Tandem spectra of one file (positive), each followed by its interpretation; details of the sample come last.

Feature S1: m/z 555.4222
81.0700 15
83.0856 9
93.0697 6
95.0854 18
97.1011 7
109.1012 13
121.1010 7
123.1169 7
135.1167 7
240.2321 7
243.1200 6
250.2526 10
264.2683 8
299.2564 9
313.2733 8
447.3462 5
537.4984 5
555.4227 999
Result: Likely formula C30H60O7 ([M+Na]+, ion C30H60NaO7+). (p = 0.92). Observed at 8.7 min.
Peak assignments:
  555.4227: C30H60NaO7+ precursor
  313.2733: C19H37O3+
  299.2564: C18H35O3+
  243.1200: C10H20NaO5+
  109.1012: C8H13+
  97.1011: C7H13+
  95.0854: C7H11+
  93.0697: C7H9+
  83.0856: C6H11+
  81.0700: C6H9+

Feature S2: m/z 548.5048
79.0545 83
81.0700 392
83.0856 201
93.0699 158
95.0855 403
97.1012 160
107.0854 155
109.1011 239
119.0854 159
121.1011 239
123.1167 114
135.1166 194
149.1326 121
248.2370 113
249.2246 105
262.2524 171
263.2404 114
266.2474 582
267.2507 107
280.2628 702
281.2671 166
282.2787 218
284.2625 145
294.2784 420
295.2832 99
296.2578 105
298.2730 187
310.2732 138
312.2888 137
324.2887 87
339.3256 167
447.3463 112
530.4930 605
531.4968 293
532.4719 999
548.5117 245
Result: Formula only (level 4): C35H65NO3, [M+H]+. Observed at 8.8 min.
Peak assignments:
  532.4719: C34H62NO3+ (loss of CH4)
  530.4930: C35H64NO2+ (loss of H2O)
  339.3256: C22H43O2+
  324.2887: C20H38NO2+
  312.2888: C19H38NO2+
  310.2732: C19H36NO2+
  298.2730: C18H36NO2+
  296.2578: C18H34NO2+
  294.2784: C19H36NO+
  282.2787: C18H36NO+
  280.2628: C18H34NO+
  266.2474: C17H32NO+
  262.2524: C18H32N+
  248.2370: C17H30N+
  149.1326: C11H17+
  119.0854: C9H11+
  109.1011: C8H13+
  107.0854: C8H11+
  97.1012: C7H13+
  95.0855: C7H11+
  93.0699: C7H9+
  83.0856: C6H11+
  81.0700: C6H9+
  79.0545: C6H7+

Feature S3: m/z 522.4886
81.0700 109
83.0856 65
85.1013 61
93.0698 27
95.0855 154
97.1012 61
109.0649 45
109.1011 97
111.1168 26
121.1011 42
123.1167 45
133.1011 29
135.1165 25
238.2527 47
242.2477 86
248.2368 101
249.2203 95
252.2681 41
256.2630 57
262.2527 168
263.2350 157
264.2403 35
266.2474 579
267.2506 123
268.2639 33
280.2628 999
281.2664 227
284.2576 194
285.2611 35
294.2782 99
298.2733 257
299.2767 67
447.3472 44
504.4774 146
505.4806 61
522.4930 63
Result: Composition C33H64NO3+; not identified further. (p = 0.96). Observed at 8.7 min.
Peak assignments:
  522.4930: C33H64NO3+ precursor
  504.4774: C33H62NO2+ (loss of H2O)
  298.2733: C18H36NO2+
  294.2782: C19H36NO+
  284.2576: C17H34NO2+
  280.2628: C18H34NO+
  266.2474: C17H32NO+
  262.2527: C18H32N+
  256.2630: C16H34NO+
  252.2681: C17H34N+
  249.2203: C17H29O+
  248.2368: C17H30N+
  242.2477: C15H32NO+
  238.2527: C16H32N+
  109.1011: C8H13+
  109.0649: C7H9O+
  97.1012: C7H13+
  95.0855: C7H11+
  85.1013: C6H13+
  83.0856: C6H11+
  81.0700: C6H9+

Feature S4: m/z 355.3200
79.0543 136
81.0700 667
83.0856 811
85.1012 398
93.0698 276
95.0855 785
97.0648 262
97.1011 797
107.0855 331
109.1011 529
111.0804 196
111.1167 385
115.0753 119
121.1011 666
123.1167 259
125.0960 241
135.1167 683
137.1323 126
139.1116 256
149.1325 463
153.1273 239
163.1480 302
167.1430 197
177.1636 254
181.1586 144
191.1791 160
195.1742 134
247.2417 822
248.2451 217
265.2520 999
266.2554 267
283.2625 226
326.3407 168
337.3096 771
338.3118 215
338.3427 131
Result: Composition C22H43O3+; not identified further. (p = 1.00). Observed at 8.3 min.
Peak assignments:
  337.3096: C22H41O2+ (loss of H2O)
  283.2625: C18H35O2+ (loss of C4H8O)
  265.2520: C18H33O+ (loss of C4H10O2)
  195.1742: C13H23O+
  191.1791: C14H23+
  181.1586: C12H21O+
  177.1636: C13H21+
  167.1430: C11H19O+
  163.1480: C12H19+
  153.1273: C10H17O+
  149.1325: C11H17+
  139.1116: C9H15O+
  137.1323: C10H17+
  125.0960: C8H13O+
  115.0753: C6H11O2+
  111.1167: C8H15+
  111.0804: C7H11O+
  109.1011: C8H13+
  107.0855: C8H11+
  97.1011: C7H13+
  97.0648: C6H9O+
  95.0855: C7H11+
  93.0698: C7H9+
  85.1012: C6H13+
  83.0856: C6H11+
  81.0700: C6H9+
  79.0543: C6H7+

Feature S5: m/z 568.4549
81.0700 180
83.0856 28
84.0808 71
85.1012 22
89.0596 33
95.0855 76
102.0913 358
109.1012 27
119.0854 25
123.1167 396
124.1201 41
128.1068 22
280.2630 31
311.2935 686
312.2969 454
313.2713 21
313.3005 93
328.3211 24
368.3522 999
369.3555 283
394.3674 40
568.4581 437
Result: Likely formula C33H61NO6 ([M+H]+, ion C33H62NO6+). (p = 0.94). Observed at 8.2 min.
Peak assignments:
  568.4581: C33H62NO6+ precursor
  368.3522: C23H46NO2+
  311.2935: C20H39O2+
  102.0913: C5H12NO+
  95.0855: C7H11+
  84.0808: C5H10N+
  81.0700: C6H9+
Structure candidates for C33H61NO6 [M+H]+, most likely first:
  CCCCCCCCCCCCCCCCCC(=O)OCCN1C(C)(C)CC(OC(=O)CCC(=O)O)CC1(C)C (in silico), p=0.22
  other, p=0.78

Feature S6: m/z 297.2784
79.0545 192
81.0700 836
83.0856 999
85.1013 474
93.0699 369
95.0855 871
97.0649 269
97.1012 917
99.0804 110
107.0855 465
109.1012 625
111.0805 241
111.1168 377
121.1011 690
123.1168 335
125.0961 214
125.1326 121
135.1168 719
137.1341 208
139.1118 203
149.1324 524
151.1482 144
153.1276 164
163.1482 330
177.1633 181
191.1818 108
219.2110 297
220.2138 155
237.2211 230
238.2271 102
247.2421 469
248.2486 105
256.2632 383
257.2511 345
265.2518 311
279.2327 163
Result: Composition C19H37O2+; not identified further. (p = 1.00). Observed at 8.6 min.
Peak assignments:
  265.2518: C18H33O+ (loss of CH4O)
  247.2421: C18H31+ (loss of CH6O2)
  237.2211: C16H29O+ (loss of C3H8O)
  219.2110: C16H27+ (loss of C3H10O2)
  163.1482: C12H19+
  153.1276: C10H17O+
  151.1482: C11H19+
  149.1324: C11H17+
  139.1118: C9H15O+
  125.1326: C9H17+
  125.0961: C8H13O+
  111.1168: C8H15+
  111.0805: C7H11O+
  109.1012: C8H13+
  107.0855: C8H11+
  99.0804: C6H11O+
  97.1012: C7H13+
  97.0649: C6H9O+
  95.0855: C7H11+
  93.0699: C7H9+
  85.1013: C6H13+
  83.0856: C6H11+
  81.0700: C6H9+
  79.0545: C6H7+

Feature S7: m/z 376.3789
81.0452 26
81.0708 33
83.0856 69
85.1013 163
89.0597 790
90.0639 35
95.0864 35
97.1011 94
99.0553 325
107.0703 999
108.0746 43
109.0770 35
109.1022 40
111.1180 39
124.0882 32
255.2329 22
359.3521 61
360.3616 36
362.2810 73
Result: Likely formula C22H46O3 ([M+NH4]+, ion C22H50NO3+). (p = 0.90). Observed at 8.7 min.
Peak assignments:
  359.3521: C22H47O3+ (loss of NH3)
  107.0703: C4H11O3+
  97.1011: C7H13+
  85.1013: C6H13+
  83.0856: C6H11+
Structure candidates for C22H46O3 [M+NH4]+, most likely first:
  2-(2-octadecoxyethoxy)ethanol, CCCCCCCCCCCCCCCCCCOCCOCCO, p=0.42
  2-[2-(16-methylheptadecoxy)ethoxy]ethanol, CC(C)CCCCCCCCCCCCCCCOCCOCCO, p=0.16
  other, p=0.42

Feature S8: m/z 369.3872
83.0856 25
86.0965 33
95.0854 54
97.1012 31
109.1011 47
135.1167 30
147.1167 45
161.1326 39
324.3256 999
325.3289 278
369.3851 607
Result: Not annotated. Observed at 8.7 min.

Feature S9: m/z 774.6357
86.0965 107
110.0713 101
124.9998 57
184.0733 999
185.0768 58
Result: ether phosphatidylcholine; PC O-36:1; C44H88NO7P; [M+H]+. Sum composition; the individual chains are not resolved. Observed at 8.4 min.
Peak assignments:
  184.0733: C5H15NO4P+
  124.9998: C2H6O4P+
  86.0965: C5H12N+

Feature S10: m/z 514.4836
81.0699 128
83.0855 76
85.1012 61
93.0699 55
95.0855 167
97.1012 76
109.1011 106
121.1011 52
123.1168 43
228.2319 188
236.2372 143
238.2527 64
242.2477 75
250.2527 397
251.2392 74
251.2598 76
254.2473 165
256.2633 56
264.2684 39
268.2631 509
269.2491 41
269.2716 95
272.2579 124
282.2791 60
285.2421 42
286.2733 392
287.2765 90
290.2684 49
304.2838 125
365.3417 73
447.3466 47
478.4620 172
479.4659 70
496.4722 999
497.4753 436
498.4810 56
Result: Likely formula C31H63NO4 ([M+H]+, ion C31H64NO4+). (p = 1.00). Observed at 8.8 min.
Peak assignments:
  496.4722: C31H62NO3+ (loss of H2O)
  478.4620: C31H60NO2+ (loss of 2 H2O)
  304.2838: C17H38NO3+
  290.2684: C16H36NO3+
  286.2733: C17H36NO2+
  285.2421: C17H33O3+
  282.2791: C18H36NO+
  272.2579: C16H34NO2+
  268.2631: C17H34NO+
  256.2633: C16H34NO+
  254.2473: C16H32NO+
  250.2527: C17H32N+
  242.2477: C15H32NO+
  238.2527: C16H32N+
  236.2372: C16H30N+
  228.2319: C14H30NO+
  109.1011: C8H13+
  97.1012: C7H13+
  95.0855: C7H11+
  93.0699: C7H9+
  85.1012: C6H13+
  83.0855: C6H11+
  81.0699: C6H9+

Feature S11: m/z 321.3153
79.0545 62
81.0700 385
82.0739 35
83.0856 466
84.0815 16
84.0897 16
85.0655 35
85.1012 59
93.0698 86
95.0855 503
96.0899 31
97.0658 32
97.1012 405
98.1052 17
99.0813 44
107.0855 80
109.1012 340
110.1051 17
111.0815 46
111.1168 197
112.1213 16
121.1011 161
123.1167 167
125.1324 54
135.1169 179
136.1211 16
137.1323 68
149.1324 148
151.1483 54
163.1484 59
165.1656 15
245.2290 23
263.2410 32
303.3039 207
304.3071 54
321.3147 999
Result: Composition C22H41O+; not identified further. Class: Fatty Acyls. (p = 1.00). Observed at 8.5 min.
Peak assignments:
  321.3147: C22H41O+ precursor
  303.3039: C22H39+ (loss of H2O)
  163.1484: C12H19+
  151.1483: C11H19+
  149.1324: C11H17+
  137.1323: C10H17+
  125.1324: C9H17+
  111.1168: C8H15+
  109.1012: C8H13+
  107.0855: C8H11+
  99.0813: C6H11O+
  97.1012: C7H13+
  95.0855: C7H11+
  93.0698: C7H9+
  85.1012: C6H13+
  85.0655: C5H9O+
  83.0856: C6H11+
  81.0700: C6H9+
  79.0545: C6H7+

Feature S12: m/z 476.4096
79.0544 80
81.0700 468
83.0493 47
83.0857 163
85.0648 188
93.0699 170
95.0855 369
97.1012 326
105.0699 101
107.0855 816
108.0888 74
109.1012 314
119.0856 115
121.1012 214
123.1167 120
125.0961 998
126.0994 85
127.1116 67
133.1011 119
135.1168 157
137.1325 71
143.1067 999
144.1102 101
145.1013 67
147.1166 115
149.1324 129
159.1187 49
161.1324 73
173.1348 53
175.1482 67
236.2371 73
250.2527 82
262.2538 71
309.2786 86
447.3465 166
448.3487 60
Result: Likely formula C30H50O3 ([M+NH4]+, ion C30H54NO3+). (p = 0.96). Observed at 8.7 min.
Peak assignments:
  309.2786: C20H37O2+
  262.2538: C18H32N+
  250.2527: C17H32N+
  236.2371: C16H30N+
  175.1482: C13H19+
  161.1324: C12H17+
  149.1324: C11H17+
  147.1166: C11H15+
  145.1013: C11H13+
  143.1067: C8H15O2+
  137.1325: C10H17+
  133.1011: C10H13+
  127.1116: C8H15O+
  125.0961: C8H13O+
  119.0856: C9H11+
  109.1012: C8H13+
  107.0855: C8H11+
  105.0699: C8H9+
  97.1012: C7H13+
  95.0855: C7H11+
  93.0699: C7H9+
  85.0648: C5H9O+
  83.0857: C6H11+
  83.0493: C5H7O+
  81.0700: C6H9+
  79.0544: C6H7+

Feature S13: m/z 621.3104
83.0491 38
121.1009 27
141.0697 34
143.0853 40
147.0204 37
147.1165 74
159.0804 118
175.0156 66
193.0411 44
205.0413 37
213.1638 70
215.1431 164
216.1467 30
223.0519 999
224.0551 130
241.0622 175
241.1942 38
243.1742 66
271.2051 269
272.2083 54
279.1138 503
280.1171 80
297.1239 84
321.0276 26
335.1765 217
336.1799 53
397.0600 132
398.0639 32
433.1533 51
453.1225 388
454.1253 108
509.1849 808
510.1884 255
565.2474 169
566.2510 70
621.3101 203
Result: Likely formula C33H50O7P2 ([M+H]+, ion C33H51O7P2+). Class: Benzene and substituted derivatives. (p = 0.93). Observed at 8.3 min.
Peak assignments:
  621.3101: C33H51O7P2+ precursor
  565.2474: C29H43O7P2+ (loss of C4H8)
  509.1849: C25H35O7P2+
  453.1225: C21H27O7P2+
  433.1533: C19H31O7P2+
  397.0600: C17H19O7P2+
  297.1239: C15H22O4P+
  279.1138: C15H20O3P+
  271.2051: C19H27O+
  243.1742: C17H23O+
  241.0622: C11H14O4P+
  223.0519: C11H12O3P+
  215.1431: C15H19O+
  213.1638: C16H21+
  175.0156: C6H8O4P+
  159.0804: C11H11O+
  147.1165: C11H15+
  143.0853: C11H11+
Structure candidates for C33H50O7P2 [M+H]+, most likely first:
  CC(C)(C)c1ccc(OP2OCC3(CO2)COP(=O)(Oc2ccc(C(C)(C)C)cc2C(C)(C)C)OC3)c(C(C)(C)C)c1, p=0.30
  CC(C)(C)c1ccc(OP2(=O)OCC3(CO2)COP(=O)(c2ccc(C(C)(C)C)cc2C(C)(C)C)OC3)c(C(C)(C)C)c1 (in silico), p=0.04
  other, p=0.66

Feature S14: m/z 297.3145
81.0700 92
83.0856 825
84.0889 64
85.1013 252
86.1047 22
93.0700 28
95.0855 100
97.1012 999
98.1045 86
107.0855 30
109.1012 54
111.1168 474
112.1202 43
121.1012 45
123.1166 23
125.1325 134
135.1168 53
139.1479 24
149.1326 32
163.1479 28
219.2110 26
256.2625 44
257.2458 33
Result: Best ion formula, uncertain: C20H41O+. (p = 0.78). Observed at 8.7 min.
Peak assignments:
  125.1325: C9H17+
  111.1168: C8H15+
  109.1012: C8H13+
  97.1012: C7H13+
  95.0855: C7H11+
  85.1013: C6H13+
  83.0856: C6H11+
  81.0700: C6H9+

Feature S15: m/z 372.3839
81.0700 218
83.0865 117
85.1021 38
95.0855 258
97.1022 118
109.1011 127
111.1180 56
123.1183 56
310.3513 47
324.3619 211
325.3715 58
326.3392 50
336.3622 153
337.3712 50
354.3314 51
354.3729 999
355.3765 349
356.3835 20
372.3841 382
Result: Likely formula C23H49NO2 ([M+H]+, ion C23H50NO2+). (p = 0.97). Observed at 8.7 min.
Peak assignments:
  372.3841: C23H50NO2+ precursor
  354.3729: C23H48NO+ (loss of H2O)
  336.3622: C23H46N+ (loss of 2 H2O)
  324.3619: C22H46N+ (loss of CH4O2)
  109.1011: C8H13+
  95.0855: C7H11+
  81.0700: C6H9+

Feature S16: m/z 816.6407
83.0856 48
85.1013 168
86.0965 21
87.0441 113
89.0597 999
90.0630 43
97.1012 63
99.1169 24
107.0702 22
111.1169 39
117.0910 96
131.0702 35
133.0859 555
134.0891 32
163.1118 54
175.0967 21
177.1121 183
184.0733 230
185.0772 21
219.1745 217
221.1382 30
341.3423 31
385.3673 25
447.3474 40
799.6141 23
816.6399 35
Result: Likely formula C42H86O13 ([M+NH4]+, ion C42H90NO13+). (p = 0.95). Observed at 8.5 min.
Peak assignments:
  816.6399: C42H90NO13+ precursor
  219.1745: C15H23O+
  184.0733: C9H12O4+•
  177.1121: C8H17O4+
  163.1118: C11H15O+
  133.0859: C6H13O3+
  117.0910: C6H13O2+
  97.1012: C7H13+
  89.0597: C4H9O2+
  87.0441: C4H7O2+
  85.1013: C6H13+
  83.0856: C6H11+
Structure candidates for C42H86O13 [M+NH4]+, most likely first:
  CCCCCCCCCCCCCCCCCCOCCOCCOCCOCCOCCOCCOCCOCCOCCOCCOCCOCCO, p=0.30
  other, p=0.70

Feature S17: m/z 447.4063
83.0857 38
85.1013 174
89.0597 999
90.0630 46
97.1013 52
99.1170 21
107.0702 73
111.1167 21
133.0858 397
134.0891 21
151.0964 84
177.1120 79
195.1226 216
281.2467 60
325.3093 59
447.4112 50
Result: Likely formula C26H54O5 ([M+H]+, ion C26H55O5+). (p = 0.94). Observed at 8.6 min.
Peak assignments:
  195.1226: C8H19O5+
  151.0964: C6H15O4+
  107.0702: C4H11O3+
  97.1013: C7H13+
  85.1013: C6H13+
Structure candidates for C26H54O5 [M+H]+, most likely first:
  2-[2-[2-(2-octadecoxyethoxy)ethoxy]ethoxy]ethanol, CCCCCCCCCCCCCCCCCCOCCOCCOCCOCCO, p=0.49
  other, p=0.51

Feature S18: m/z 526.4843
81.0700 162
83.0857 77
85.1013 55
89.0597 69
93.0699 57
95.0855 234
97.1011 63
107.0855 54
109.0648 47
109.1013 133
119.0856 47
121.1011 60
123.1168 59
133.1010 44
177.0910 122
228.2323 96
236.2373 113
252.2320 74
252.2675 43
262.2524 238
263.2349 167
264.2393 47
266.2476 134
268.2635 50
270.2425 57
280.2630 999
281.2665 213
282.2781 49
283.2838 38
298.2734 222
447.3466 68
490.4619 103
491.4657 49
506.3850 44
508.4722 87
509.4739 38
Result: Composition C32H64NO4+; not identified further. (p = 0.99). Observed at 8.5 min.
Peak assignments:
  508.4722: C32H62NO3+ (loss of H2O)
  490.4619: C32H60NO2+ (loss of 2 H2O)
  298.2734: C18H36NO2+
  282.2781: C18H36NO+
  280.2630: C18H34NO+
  270.2425: C16H32NO2+
  268.2635: C17H34NO+
  266.2476: C17H32NO+
  262.2524: C18H32N+
  252.2675: C17H34N+
  252.2320: C16H30NO+
  236.2373: C16H30N+
  228.2323: C14H30NO+
  177.0910: C11H13O2+
  133.1010: C10H13+
  119.0856: C9H11+
  109.1013: C8H13+
  109.0648: C7H9O+
  107.0855: C8H11+
  97.1011: C7H13+
  95.0855: C7H11+
  93.0699: C7H9+
  85.1013: C6H13+
  83.0857: C6H11+
  81.0700: C6H9+

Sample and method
The study covers: Homo sapiens, Propionibacterium acnes
MS platform: Q Exactive
Preparation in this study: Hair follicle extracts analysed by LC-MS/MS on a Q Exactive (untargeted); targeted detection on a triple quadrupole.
Dataset: hair follicles propimycin detection
